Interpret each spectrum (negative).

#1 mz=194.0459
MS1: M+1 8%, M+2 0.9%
tall | 150.0557 [C8H8NO2- loss of CO2], 107.0374 [C6H5NO-•]
medium | 194.0456 [C9H8NO4- precursor], 108.0451 [C6H6NO- loss of C3H2O3]
short | 104.9286
Composition C9H8NO4-; not identified further. Likely class: Benzene and substituted derivatives. Eluted at 426 s. CE 35.

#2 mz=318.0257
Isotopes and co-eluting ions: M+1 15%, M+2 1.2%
tall | 274.0355 [C13H8NO6- loss of CO2], 256.0249, 212.0352, 202.0507 [C11H8NO3-], 134.0244 [C7H4NO2-], 90.0346 [C6H4N-]
medium | 230.0455 [C12H8NO4- loss of C2O4], 228.0299, 184.0399 [C11H6NO2-], 160.0400, 122.0244 [C6H4NO2-]
short | 200.0351 [C11H6NO3-], 150.0193 [C7H4NO3-]
Ion C14H8NO8-, likely [M-H]- of C14H9NO8; structure open. Eluted at 426 s. CE 35.

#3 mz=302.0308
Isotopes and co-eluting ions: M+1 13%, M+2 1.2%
tall | 240.0299, 214.0508 [C12H8NO3- loss of C2O4], 186.0558 [C11H8NO2-], 118.0295 [C7H4NO-]
medium | 302.0300 [C14H8NO7- precursor], 284.0205, 258.0409 [C13H8NO5- loss of CO2], 213.0433, 212.0348, 196.0403, 185.0481, 184.0400 [C11H6NO2-], 170.0613 [C11H8NO-], 168.0452 [C11H6NO-], 158.0609, 131.0372, 108.0213
short | 202.0504, 197.0474, 132.0451, 120.0086, 93.0342
Ion C14H8NO7-, likely [M-H]- of C14H9NO7; structure open. Eluted at 426 s. CE 35.

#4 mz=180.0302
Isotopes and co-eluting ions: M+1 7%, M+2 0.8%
tall | 180.0300 [C8H6NO4- precursor], 136.0401 [C7H6NO2- loss of CO2], 134.0244 [C7H4NO2- loss of CH2O2], 107.0373 [C6H5NO-•], 93.0344 [C6H5O- loss of C2HNO3]
medium | 138.0194 [C6H4NO3- loss of C2H2O], 134.0471, 118.9940, 118.0297 [C7H4NO- loss of CH2O3], 110.0243 [C5H4NO2- loss of C3H2O2], 108.0452 [C6H6NO- loss of C2O3], 106.0294 [C6H4NO- loss of C2H2O3], 78.0346 [C5H4N-], 63.9621
short | 60.9458, 57.0518
Composition C8H6NO4-; not identified further. Eluted at 426 s. CE 35.

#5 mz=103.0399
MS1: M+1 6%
tall | 103.0399 [C4H7O3- precursor], 59.0135 [C2H3O2- loss of C2H4O]
medium | 83.0355, 72.9019, 57.0343 [C3H5O- loss of CH2O2]
Composition C4H7O3-; not identified further. Eluted at 427 s. CE 35.

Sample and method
Organism or sample type: Homo sapiens
Acquired on: Thermo Fusion Tribrid Orbitrap
Clinical group: ulcerative colitis
Material: colon biopsy
Treatment: before FMT-AID
Sample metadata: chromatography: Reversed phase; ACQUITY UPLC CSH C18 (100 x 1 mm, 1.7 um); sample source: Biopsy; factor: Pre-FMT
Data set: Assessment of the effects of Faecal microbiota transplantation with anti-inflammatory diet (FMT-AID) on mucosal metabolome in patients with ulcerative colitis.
